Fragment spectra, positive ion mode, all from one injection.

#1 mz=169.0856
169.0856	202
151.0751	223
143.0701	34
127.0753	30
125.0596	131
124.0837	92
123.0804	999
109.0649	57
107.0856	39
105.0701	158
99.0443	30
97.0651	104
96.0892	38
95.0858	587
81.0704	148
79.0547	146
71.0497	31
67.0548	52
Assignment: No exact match. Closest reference: Terrein, CCCC1CC(=O)C(=O)C1=O ([M+H]+ 155.0703), shifted by +14.0157 (+CH2). So [M+H]+ of C9H12O3. Reads as one more CH2 (methylated form or homolog). The formula is firmer than the structure. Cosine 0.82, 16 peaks. RT = 2.2 min.
Peak assignments: m/z 67.0548 C5H7+ loss of C4H6O3 | m/z 71.0497 C4H7O+ loss of C5H6O2 | m/z 79.0547 C6H7+ loss of C3H6O3 | m/z 81.0704 C6H9+ loss of C3H4O3 | m/z 95.0858 C7H11+ loss of C2H2O3 | m/z 97.0651 C6H9O+ loss of C3H4O2 | m/z 99.0443 C5H7O2+ loss of C4H6O | m/z 105.0701 C8H9+ loss of CH2O2 + H2O | m/z 107.0856 C8H11+ loss of CH2O3 | m/z 109.0649 C7H9O+ loss of C2H4O2 | m/z 123.0804 C8H11O+ loss of CH2O2 | m/z 125.0596 C7H9O2+ loss of C2H4O | m/z 127.0753 C7H11O2+ loss of C2H2O | m/z 151.0751 C9H11O2+ loss of H2O | m/z 169.0856 C9H13O3+ (precursor)

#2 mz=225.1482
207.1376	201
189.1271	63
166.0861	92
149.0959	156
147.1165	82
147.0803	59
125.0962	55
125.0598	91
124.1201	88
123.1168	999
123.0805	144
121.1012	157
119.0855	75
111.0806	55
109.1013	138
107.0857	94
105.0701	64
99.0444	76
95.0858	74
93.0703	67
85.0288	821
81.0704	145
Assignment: Ion formula C13H21O3+; adduct and structure open. RT = 2.3 min.
Peak assignments: m/z 81.0704 C6H9+ loss of C7H12O3 | m/z 85.0288 C4H5O2+ loss of C9H16O | m/z 93.0703 C7H9+ loss of C6H12O3 | m/z 95.0858 C7H11+ loss of C6H10O3 | m/z 99.0444 C5H7O2+ loss of C8H14O | m/z 105.0701 C8H9+ loss of C5H12O3 | m/z 107.0857 C8H11+ loss of C5H10O3 | m/z 109.1013 C8H13+ loss of C5H8O3 | m/z 111.0806 C7H11O+ loss of C6H10O2 | m/z 119.0855 C9H11+ loss of C4H10O3 | m/z 121.1012 C9H13+ loss of C4H8O3 | m/z 123.0805 C8H11O+ loss of C5H10O2 | m/z 123.1168 C9H15+ loss of C4H6O3 | m/z 125.0598 C7H9O2+ loss of C6H12O | m/z 125.0962 C8H13O+ loss of C5H8O2 | m/z 147.0803 C10H11O+ loss of C3H10O2 | m/z 147.1165 C11H15+ loss of C2H6O3 | m/z 149.0959 C10H13O+ loss of C3H8O2 | m/z 189.1271 C13H17O+ loss of 2 H2O | m/z 207.1376 C13H19O2+ loss of H2O

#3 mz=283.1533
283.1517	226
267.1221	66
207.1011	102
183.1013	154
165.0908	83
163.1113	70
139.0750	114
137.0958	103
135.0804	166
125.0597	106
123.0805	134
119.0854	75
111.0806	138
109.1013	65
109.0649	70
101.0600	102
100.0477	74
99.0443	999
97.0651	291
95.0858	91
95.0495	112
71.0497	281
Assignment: Ion formula C15H23O5+; adduct and structure open. RT = 3.0 min.
Peak assignments: m/z 71.0497 C4H7O+ | m/z 95.0495 C6H7O+ loss of C9H16O4 | m/z 95.0858 C7H11+ loss of C8H12O5 | m/z 97.0651 C6H9O+ loss of C9H14O4 | m/z 99.0443 C5H7O2+ loss of C10H16O3 | m/z 101.0600 C5H9O2+ loss of C10H14O3 | m/z 109.0649 C7H9O+ loss of C8H14O4 | m/z 109.1013 C8H13+ loss of C7H10O5 | m/z 111.0806 C7H11O+ loss of C8H12O4 | m/z 119.0854 C9H11+ loss of C6H12O5 | m/z 123.0805 C8H11O+ loss of C7H12O4 | m/z 125.0597 C7H9O2+ loss of C8H14O3 | m/z 135.0804 C9H11O+ loss of C6H12O4 | m/z 137.0958 C9H13O+ loss of C6H10O4 | m/z 139.0750 C8H11O2+ loss of C7H12O3 | m/z 163.1113 C11H15O+ loss of C4H8O4 | m/z 165.0908 C10H13O2+ loss of C5H10O3 | m/z 183.1013 C10H15O3+ loss of C5H8O2 | m/z 207.1011 C12H15O3+ loss of C3H8O2 | m/z 267.1221 C14H19O5+ loss of CH4 | m/z 283.1517 C15H23O5+ (precursor)
Chance of each structure for C15H22O5 [M+H]+: 2,5,8,11,14-Pentadecanepentone, CC(=O)CCC(=O)CCC(=O)CCC(=O)CCC(C)=O, p=13% | 4,4-bis(2-oxopropyl)nonane-2,5,8-trione, CC(=O)CCC(=O)C(CC(C)=O)(CC(C)=O)CC(C)=O, p=7% | none of these, p=80%

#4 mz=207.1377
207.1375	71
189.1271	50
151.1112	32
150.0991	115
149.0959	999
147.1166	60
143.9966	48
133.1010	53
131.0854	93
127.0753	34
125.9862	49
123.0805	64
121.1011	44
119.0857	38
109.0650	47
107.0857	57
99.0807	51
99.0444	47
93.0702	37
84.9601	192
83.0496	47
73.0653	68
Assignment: Ion formula C13H19O2+; adduct and structure open. RT = 2.7 min.
Peak assignments: m/z 73.0653 C4H9O+ loss of C9H10O | m/z 83.0496 C5H7O+ loss of C8H12O | m/z 99.0444 C5H7O2+ loss of C8H12 | m/z 99.0807 C6H11O+ loss of C7H8O | m/z 107.0857 C8H11+ loss of C5H8O2 | m/z 109.0650 C7H9O+ loss of C6H10O | m/z 121.1011 C9H13+ loss of C4H6O2 | m/z 123.0805 C8H11O+ loss of C5H8O | m/z 131.0854 C10H11+ loss of C3H8O2 | m/z 133.1010 C10H13+ loss of C3H6O2 | m/z 147.1166 C11H15+ loss of C2H4O2 | m/z 149.0959 C10H13O+ loss of C3H6O | m/z 189.1271 C13H17O+ loss of H2O | m/z 207.1375 C13H19O2+ (precursor)

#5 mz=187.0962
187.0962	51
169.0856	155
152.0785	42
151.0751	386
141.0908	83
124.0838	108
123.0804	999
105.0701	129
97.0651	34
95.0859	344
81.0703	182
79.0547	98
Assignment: Ion formula C9H15O4+; adduct and structure open. RT = 2.2 min.
Peak assignments: m/z 79.0547 C6H7+ loss of C3H8O4 | m/z 81.0703 C6H9+ loss of C3H6O4 | m/z 95.0859 C7H11+ loss of C2H4O4 | m/z 105.0701 C8H9+ loss of CH6O4 | m/z 123.0804 C8H11O+ loss of CH2O2 + H2O | m/z 141.0908 C8H13O2+ loss of CH2O2 | m/z 151.0751 C9H11O2+ loss of 2 H2O | m/z 169.0856 C9H13O3+ loss of H2O | m/z 187.0962 C9H15O4+ (precursor)

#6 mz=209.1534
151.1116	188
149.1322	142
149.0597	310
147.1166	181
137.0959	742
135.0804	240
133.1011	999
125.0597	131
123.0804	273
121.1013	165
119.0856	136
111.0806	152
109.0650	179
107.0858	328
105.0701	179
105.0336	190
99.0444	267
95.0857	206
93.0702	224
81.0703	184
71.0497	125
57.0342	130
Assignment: Ion formula C13H21O2+; adduct and structure open. RT = 2.9 min.
Peak assignments: m/z 57.0342 C3H5O+ loss of C10H16O | m/z 71.0497 C4H7O+ loss of C9H14O | m/z 81.0703 C6H9+ loss of C7H12O2 | m/z 93.0702 C7H9+ loss of C6H12O2 | m/z 95.0857 C7H11+ loss of C6H10O2 | m/z 99.0444 C5H7O2+ loss of C8H14 | m/z 105.0336 C7H5O+ loss of C6H16O | m/z 105.0701 C8H9+ loss of C5H12O2 | m/z 107.0858 C8H11+ loss of C5H10O2 | m/z 109.0650 C7H9O+ loss of C6H12O | m/z 111.0806 C7H11O+ loss of C6H10O | m/z 119.0856 C9H11+ loss of C4H10O2 | m/z 121.1013 C9H13+ loss of C4H8O2 | m/z 123.0804 C8H11O+ loss of C5H10O | m/z 125.0597 C7H9O2+ loss of C6H12 | m/z 133.1011 C10H13+ loss of C3H8O2 | m/z 135.0804 C9H11O+ loss of C4H10O | m/z 137.0959 C9H13O+ loss of C4H8O | m/z 147.1166 C11H15+ loss of C2H6O2 | m/z 149.1322 C11H17+ loss of C2H4O2 | m/z 151.1116 C10H15O+ loss of C3H6O

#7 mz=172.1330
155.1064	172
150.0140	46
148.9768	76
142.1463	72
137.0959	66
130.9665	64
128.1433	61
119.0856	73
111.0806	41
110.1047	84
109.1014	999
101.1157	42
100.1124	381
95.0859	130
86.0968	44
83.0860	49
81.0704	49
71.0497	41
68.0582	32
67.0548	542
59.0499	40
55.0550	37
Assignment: Ion formula C9H18NO2+; adduct and structure open. RT = 2.9 min.
Peak assignments: m/z 59.0499 C3H7O+ loss of C6H11NO | m/z 67.0548 C5H7+ loss of C4H11NO2 | m/z 71.0497 C4H7O+ loss of C5H11NO | m/z 81.0704 C6H9+ loss of C3H9NO2 | m/z 83.0860 C6H11+ loss of C3H7NO2 | m/z 95.0859 C7H11+ loss of C2H7NO2 | m/z 109.1014 C8H13+ loss of CH5NO2 | m/z 111.0806 C7H11O+ loss of C2H7NO | m/z 119.0856 C9H11+ loss of 2 H2O + NH3 | m/z 137.0959 C9H13O+ loss of H2O + NH3 | m/z 155.1064 C9H15O2+ loss of NH3

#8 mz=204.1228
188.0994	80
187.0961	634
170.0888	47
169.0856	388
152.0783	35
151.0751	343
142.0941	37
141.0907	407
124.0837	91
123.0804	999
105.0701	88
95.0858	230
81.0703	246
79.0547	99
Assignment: Ion formula C9H18NO4+; adduct and structure open. RT = 2.4 min.
Peak assignments: m/z 79.0547 C6H7+ loss of C3H11NO4 | m/z 81.0703 C6H9+ loss of C3H9NO4 | m/z 95.0858 C7H11+ loss of C2H7NO4 | m/z 105.0701 C8H9+ loss of CH9NO4 | m/z 123.0804 C8H11O+ loss of CH7NO3 | m/z 141.0907 C8H13O2+ loss of CH5NO2 | m/z 151.0751 C9H11O2+ loss of 2 H2O + NH3 | m/z 169.0856 C9H13O3+ loss of H2O + NH3 | m/z 187.0961 C9H15O4+ loss of NH3

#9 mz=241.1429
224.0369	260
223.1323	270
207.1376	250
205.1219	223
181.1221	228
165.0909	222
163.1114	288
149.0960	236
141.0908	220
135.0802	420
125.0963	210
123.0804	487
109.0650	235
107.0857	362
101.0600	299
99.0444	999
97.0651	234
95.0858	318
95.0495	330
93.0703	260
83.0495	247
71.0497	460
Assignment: Ion formula C13H21O4+; adduct and structure open. RT = 2.6 min.
Peak assignments: m/z 71.0497 C4H7O+ loss of C9H14O3 | m/z 83.0495 C5H7O+ loss of C8H14O3 | m/z 93.0703 C7H9+ loss of C6H12O4 | m/z 95.0495 C6H7O+ loss of C7H14O3 | m/z 95.0858 C7H11+ loss of C6H10O4 | m/z 97.0651 C6H9O+ loss of C7H12O3 | m/z 99.0444 C5H7O2+ loss of C8H14O2 | m/z 101.0600 C5H9O2+ loss of C8H12O2 | m/z 107.0857 C8H11+ loss of C5H10O4 | m/z 109.0650 C7H9O+ loss of C6H12O3 | m/z 123.0804 C8H11O+ loss of C5H10O3 | m/z 125.0963 C8H13O+ loss of C5H8O3 | m/z 135.0802 C9H11O+ loss of C4H10O3 | m/z 141.0908 C8H13O2+ loss of C5H8O2 | m/z 149.0960 C10H13O+ loss of C3H8O3 | m/z 163.1114 C11H15O+ loss of C2H6O3 | m/z 165.0909 C10H13O2+ loss of C3H8O2 | m/z 181.1221 C11H17O2+ loss of C2H4O2 | m/z 205.1219 C13H17O2+ loss of 2 H2O | m/z 223.1323 C13H19O3+ loss of H2O
Chance of each structure for C13H20O4 [M+H]+: tridecane-2,5,8,11-tetrone, CCC(=O)CCC(=O)CCC(=O)CCC(C)=O, p=10% | tridecane-2,5,8,12-tetrone, CC(=O)CCCC(=O)CCC(=O)CCC(C)=O, p=6% | tridecane-2,5,9,12-tetrone, CC(=O)CCC(=O)CCCC(=O)CCC(C)=O, p=6% | none of these, p=78%

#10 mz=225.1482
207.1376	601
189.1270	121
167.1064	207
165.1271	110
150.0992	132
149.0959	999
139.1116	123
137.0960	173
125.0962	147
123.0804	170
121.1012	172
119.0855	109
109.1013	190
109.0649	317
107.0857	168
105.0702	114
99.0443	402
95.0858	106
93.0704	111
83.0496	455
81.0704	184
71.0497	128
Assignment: Ion formula C13H21O3+; adduct and structure open. RT = 3.0 min.
Peak assignments: m/z 71.0497 C4H7O+ loss of C9H14O2 | m/z 81.0704 C6H9+ loss of C7H12O3 | m/z 83.0496 C5H7O+ loss of C8H14O2 | m/z 93.0704 C7H9+ loss of C6H12O3 | m/z 95.0858 C7H11+ loss of C6H10O3 | m/z 99.0443 C5H7O2+ loss of C8H14O | m/z 105.0702 C8H9+ loss of C5H12O3 | m/z 107.0857 C8H11+ loss of C5H10O3 | m/z 109.0649 C7H9O+ loss of C6H12O2 | m/z 109.1013 C8H13+ loss of C5H8O3 | m/z 119.0855 C9H11+ loss of C4H10O3 | m/z 121.1012 C9H13+ loss of C4H8O3 | m/z 123.0804 C8H11O+ loss of C5H10O2 | m/z 125.0962 C8H13O+ loss of C5H8O2 | m/z 137.0960 C9H13O+ loss of C4H8O2 | m/z 139.1116 C9H15O+ loss of C4H6O2 | m/z 149.0959 C10H13O+ loss of C3H8O2 | m/z 165.1271 C11H17O+ loss of C2H4O2 | m/z 167.1064 C10H15O2+ loss of C3H6O | m/z 189.1270 C13H17O+ loss of 2 H2O | m/z 207.1376 C13H19O2+ loss of H2O

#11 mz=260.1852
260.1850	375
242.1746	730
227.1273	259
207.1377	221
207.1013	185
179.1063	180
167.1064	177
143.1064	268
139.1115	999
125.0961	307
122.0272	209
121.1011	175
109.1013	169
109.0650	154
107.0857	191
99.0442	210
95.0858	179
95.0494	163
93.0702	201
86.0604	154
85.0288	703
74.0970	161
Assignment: Ion formula C13H26NO4+; adduct and structure open. RT = 2.6 min.
Peak assignments: m/z 85.0288 C4H5O2+ loss of C9H21NO2 | m/z 93.0702 C7H9+ loss of C6H17NO4 | m/z 95.0494 C6H7O+ loss of C7H19NO3 | m/z 95.0858 C7H11+ loss of C6H15NO4 | m/z 99.0442 C5H7O2+ loss of C8H19NO2 | m/z 107.0857 C8H11+ loss of C5H15NO4 | m/z 109.0650 C7H9O+ loss of C6H17NO3 | m/z 109.1013 C8H13+ loss of C5H13NO4 | m/z 121.1011 C9H13+ loss of C4H13NO4 | m/z 125.0961 C8H13O+ loss of C5H13NO3 | m/z 139.1115 C9H15O+ loss of C4H11NO3 | m/z 143.1064 C8H15O2+ loss of C5H11NO2 | m/z 167.1064 C10H15O2+ loss of C3H11NO2 | m/z 179.1063 C11H15O2+ loss of C2H11NO2 | m/z 207.1377 C13H19O2+ loss of 2 H2O + NH3 | m/z 242.1746 C13H24NO3+ loss of H2O | m/z 260.1850 C13H26NO4+ (precursor)

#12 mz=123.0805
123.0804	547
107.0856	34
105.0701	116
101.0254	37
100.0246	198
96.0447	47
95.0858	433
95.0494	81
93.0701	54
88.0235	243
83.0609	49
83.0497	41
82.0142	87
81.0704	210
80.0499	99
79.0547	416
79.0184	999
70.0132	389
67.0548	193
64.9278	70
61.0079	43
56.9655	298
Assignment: Ion C8H11O+, likely [M+H]+ of C8H10O; structure open. RT = 2.4 min.
Peak assignments: m/z 67.0548 C5H7+ loss of C3H4O | m/z 79.0184 C5H3O+ loss of C3H8 | m/z 79.0547 C6H7+ loss of C2H4O | m/z 81.0704 C6H9+ loss of C2H2O | m/z 83.0497 C5H7O+ loss of C3H4 | m/z 93.0701 C7H9+ loss of CH2O | m/z 95.0494 C6H7O+ loss of C2H4 | m/z 95.0858 C7H11+ loss of CO | m/z 105.0701 C8H9+ loss of H2O | m/z 123.0804 C8H11O+ (precursor)

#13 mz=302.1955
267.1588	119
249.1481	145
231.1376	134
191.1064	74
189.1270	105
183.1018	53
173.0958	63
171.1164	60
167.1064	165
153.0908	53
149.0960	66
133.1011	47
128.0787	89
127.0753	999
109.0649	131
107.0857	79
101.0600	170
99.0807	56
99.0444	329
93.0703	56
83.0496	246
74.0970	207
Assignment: Ion formula C15H28NO5+; adduct and structure open. RT = 2.8 min.
Peak assignments: m/z 83.0496 C5H7O+ | m/z 93.0703 C7H9+ | m/z 99.0444 C5H7O2+ | m/z 99.0807 C6H11O+ | m/z 101.0600 C5H9O2+ | m/z 107.0857 C8H11+ loss of C7H17NO5 | m/z 109.0649 C7H9O+ loss of C8H19NO4 | m/z 127.0753 C7H11O2+ loss of C8H17NO3 | m/z 133.1011 C10H13+ loss of C5H15NO5 | m/z 149.0960 C10H13O+ loss of C5H15NO4 | m/z 153.0908 C9H13O2+ loss of C6H15NO3 | m/z 167.1064 C10H15O2+ loss of C5H13NO3 | m/z 171.1164 C13H15+ loss of C2H13NO5 | m/z 173.0958 C12H13O+ loss of C3H15NO4 | m/z 183.1018 C10H15O3+ loss of C5H13NO2 | m/z 189.1270 C13H17O+ loss of C2H11NO4 | m/z 191.1064 C12H15O2+ loss of C3H13NO3 | m/z 231.1376 C15H19O2+ loss of H9NO3 | m/z 249.1481 C15H21O3+ loss of 2 H2O + NH3 | m/z 267.1588 C15H23O4+ loss of H2O + NH3

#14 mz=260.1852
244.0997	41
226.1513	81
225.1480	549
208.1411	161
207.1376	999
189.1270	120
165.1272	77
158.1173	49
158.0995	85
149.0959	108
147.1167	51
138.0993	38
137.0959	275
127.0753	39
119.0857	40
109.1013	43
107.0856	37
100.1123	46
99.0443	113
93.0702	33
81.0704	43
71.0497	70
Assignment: Ion C13H26NO4+, likely [M+NH4]+ of C13H22O4; structure open. RT = 3.0 min.
Peak assignments: m/z 71.0497 C4H7O+ loss of C9H19NO3 | m/z 81.0704 C6H9+ loss of C7H17NO4 | m/z 99.0443 C5H7O2+ loss of C8H19NO2 | m/z 109.1013 C8H13+ loss of C5H13NO4 | m/z 137.0959 C9H13O+ loss of C4H13NO3 | m/z 147.1167 C11H15+ loss of C2H11NO4 | m/z 149.0959 C10H13O+ loss of C3H13NO3 | m/z 158.1173 C8H16NO2+ loss of C5H10O2 | m/z 165.1272 C11H17O+ loss of C2H9NO3 | m/z 189.1270 C13H17O+ loss of H9NO3 | m/z 207.1376 C13H19O2+ loss of 2 H2O + NH3 | m/z 225.1480 C13H21O3+ loss of H2O + NH3

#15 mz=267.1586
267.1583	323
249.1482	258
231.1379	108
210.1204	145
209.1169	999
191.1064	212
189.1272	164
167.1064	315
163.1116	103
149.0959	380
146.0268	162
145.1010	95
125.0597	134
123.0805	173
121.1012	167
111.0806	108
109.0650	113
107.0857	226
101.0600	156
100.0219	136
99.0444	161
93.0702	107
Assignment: Ion formula C15H23O4+; adduct and structure open. RT = 2.9 min.
Peak assignments: m/z 93.0702 C7H9+ loss of C8H14O4 | m/z 99.0444 C5H7O2+ loss of C10H16O2 | m/z 101.0600 C5H9O2+ loss of C10H14O2 | m/z 107.0857 C8H11+ loss of C7H12O4 | m/z 109.0650 C7H9O+ loss of C8H14O3 | m/z 111.0806 C7H11O+ loss of C8H12O3 | m/z 121.1012 C9H13+ loss of C6H10O4 | m/z 123.0805 C8H11O+ loss of C7H12O3 | m/z 125.0597 C7H9O2+ loss of C8H14O2 | m/z 145.1010 C11H13+ loss of C4H10O4 | m/z 149.0959 C10H13O+ loss of C5H10O3 | m/z 163.1116 C11H15O+ loss of C4H8O3 | m/z 167.1064 C10H15O2+ loss of C5H8O2 | m/z 189.1272 C13H17O+ loss of C2H6O3 | m/z 191.1064 C12H15O2+ loss of C3H8O2 | m/z 209.1169 C12H17O3+ loss of C3H6O | m/z 231.1379 C15H19O2+ loss of 2 H2O | m/z 249.1482 C15H21O3+ loss of H2O | m/z 267.1583 C15H23O4+ (precursor)

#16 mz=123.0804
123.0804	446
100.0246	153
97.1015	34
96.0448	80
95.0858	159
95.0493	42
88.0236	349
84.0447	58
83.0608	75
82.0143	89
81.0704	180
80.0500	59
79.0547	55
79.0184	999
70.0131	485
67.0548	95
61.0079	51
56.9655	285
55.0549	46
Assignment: Ion C8H11O+, likely [M+H]+ of C8H10O; structure open. RT = 2.6 min.
Peak assignments: m/z 55.0549 C4H7+ loss of C4H4O | m/z 67.0548 C5H7+ loss of C3H4O | m/z 79.0184 C5H3O+ loss of C3H8 | m/z 79.0547 C6H7+ loss of C2H4O | m/z 81.0704 C6H9+ loss of C2H2O | m/z 95.0493 C6H7O+ loss of C2H4 | m/z 95.0858 C7H11+ loss of CO | m/z 123.0804 C8H11O+ (precursor)

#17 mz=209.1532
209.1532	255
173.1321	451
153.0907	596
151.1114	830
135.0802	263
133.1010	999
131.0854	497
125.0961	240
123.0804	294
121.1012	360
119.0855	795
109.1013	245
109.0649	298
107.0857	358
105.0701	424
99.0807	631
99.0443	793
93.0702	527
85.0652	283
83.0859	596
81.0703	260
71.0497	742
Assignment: Ion formula C13H21O2+; adduct and structure open. RT = 2.5 min.
Peak assignments: m/z 71.0497 C4H7O+ loss of C9H14O | m/z 81.0703 C6H9+ loss of C7H12O2 | m/z 83.0859 C6H11+ loss of C7H10O2 | m/z 85.0652 C5H9O+ loss of C8H12O | m/z 93.0702 C7H9+ loss of C6H12O2 | m/z 99.0443 C5H7O2+ loss of C8H14 | m/z 99.0807 C6H11O+ loss of C7H10O | m/z 105.0701 C8H9+ loss of C5H12O2 | m/z 107.0857 C8H11+ loss of C5H10O2 | m/z 109.0649 C7H9O+ loss of C6H12O | m/z 109.1013 C8H13+ loss of C5H8O2 | m/z 119.0855 C9H11+ loss of C4H10O2 | m/z 121.1012 C9H13+ loss of C4H8O2 | m/z 123.0804 C8H11O+ loss of C5H10O | m/z 125.0961 C8H13O+ loss of C5H8O | m/z 131.0854 C10H11+ loss of C3H10O2 | m/z 133.1010 C10H13+ loss of C3H8O2 | m/z 135.0802 C9H11O+ loss of C4H10O | m/z 151.1114 C10H15O+ loss of C3H6O | m/z 153.0907 C9H13O2+ loss of C4H8 | m/z 173.1321 C13H17+ loss of 2 H2O | m/z 209.1532 C13H21O2+ (precursor)

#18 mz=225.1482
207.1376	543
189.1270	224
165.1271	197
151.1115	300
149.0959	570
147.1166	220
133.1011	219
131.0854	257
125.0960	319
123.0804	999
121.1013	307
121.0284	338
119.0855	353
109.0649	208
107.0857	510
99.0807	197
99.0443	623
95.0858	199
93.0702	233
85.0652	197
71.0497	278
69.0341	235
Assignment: Ion formula C13H21O3+; adduct and structure open. RT = 2.7 min.
Peak assignments: m/z 69.0341 C4H5O+ loss of C9H16O2 | m/z 71.0497 C4H7O+ loss of C9H14O2 | m/z 85.0652 C5H9O+ loss of C8H12O2 | m/z 93.0702 C7H9+ loss of C6H12O3 | m/z 95.0858 C7H11+ loss of C6H10O3 | m/z 99.0443 C5H7O2+ loss of C8H14O | m/z 99.0807 C6H11O+ loss of C7H10O2 | m/z 107.0857 C8H11+ loss of C5H10O3 | m/z 109.0649 C7H9O+ loss of C6H12O2 | m/z 119.0855 C9H11+ loss of C4H10O3 | m/z 121.0284 C7H5O2+ loss of C6H16O | m/z 121.1013 C9H13+ loss of C4H8O3 | m/z 123.0804 C8H11O+ loss of C5H10O2 | m/z 125.0960 C8H13O+ loss of C5H8O2 | m/z 131.0854 C10H11+ loss of C3H10O3 | m/z 133.1011 C10H13+ loss of C3H8O3 | m/z 147.1166 C11H15+ loss of C2H6O3 | m/z 149.0959 C10H13O+ loss of C3H8O2 | m/z 151.1115 C10H15O+ loss of C3H6O2 | m/z 165.1271 C11H17O+ loss of C2H4O2 | m/z 189.1270 C13H17O+ loss of 2 H2O | m/z 207.1376 C13H19O2+ loss of H2O

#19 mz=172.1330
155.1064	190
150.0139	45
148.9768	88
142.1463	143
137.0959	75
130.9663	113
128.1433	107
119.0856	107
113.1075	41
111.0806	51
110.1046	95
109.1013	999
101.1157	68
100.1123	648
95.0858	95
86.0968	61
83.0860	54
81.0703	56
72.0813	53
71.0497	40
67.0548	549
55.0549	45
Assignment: Ion formula C9H18NO2+; adduct and structure open. RT = 3.1 min.
Peak assignments: m/z 55.0549 C4H7+ loss of C5H11NO2 | m/z 67.0548 C5H7+ loss of C4H11NO2 | m/z 71.0497 C4H7O+ loss of C5H11NO | m/z 81.0703 C6H9+ loss of C3H9NO2 | m/z 83.0860 C6H11+ loss of C3H7NO2 | m/z 95.0858 C7H11+ loss of C2H7NO2 | m/z 109.1013 C8H13+ loss of CH5NO2 | m/z 111.0806 C7H11O+ loss of C2H7NO | m/z 119.0856 C9H11+ loss of 2 H2O + NH3 | m/z 137.0959 C9H13O+ loss of H2O + NH3 | m/z 155.1064 C9H15O2+ loss of NH3

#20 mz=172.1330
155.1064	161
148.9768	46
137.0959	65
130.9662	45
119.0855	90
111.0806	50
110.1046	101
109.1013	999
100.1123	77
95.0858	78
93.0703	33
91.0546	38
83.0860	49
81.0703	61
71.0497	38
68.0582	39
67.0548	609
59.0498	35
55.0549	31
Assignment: Ion C9H18NO2+, likely [M+NH4]+ of C9H14O2; structure open. RT = 2.4 min.
Peak assignments: m/z 67.0548 C5H7+ loss of C4H11NO2 | m/z 81.0703 C6H9+ loss of C3H9NO2 | m/z 83.0860 C6H11+ loss of C3H7NO2 | m/z 95.0858 C7H11+ loss of C2H7NO2 | m/z 109.1013 C8H13+ loss of CH5NO2 | m/z 111.0806 C7H11O+ loss of C2H7NO | m/z 119.0855 C9H11+ loss of 2 H2O + NH3 | m/z 137.0959 C9H13O+ loss of H2O + NH3 | m/z 155.1064 C9H15O2+ loss of NH3

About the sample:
Species: Homo sapiens
Mass spectrometer: Q Exactive
Study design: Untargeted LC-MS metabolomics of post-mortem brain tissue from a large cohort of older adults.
Material: brain tissue
Project: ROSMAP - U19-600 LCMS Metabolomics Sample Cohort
Tags: brain
Repository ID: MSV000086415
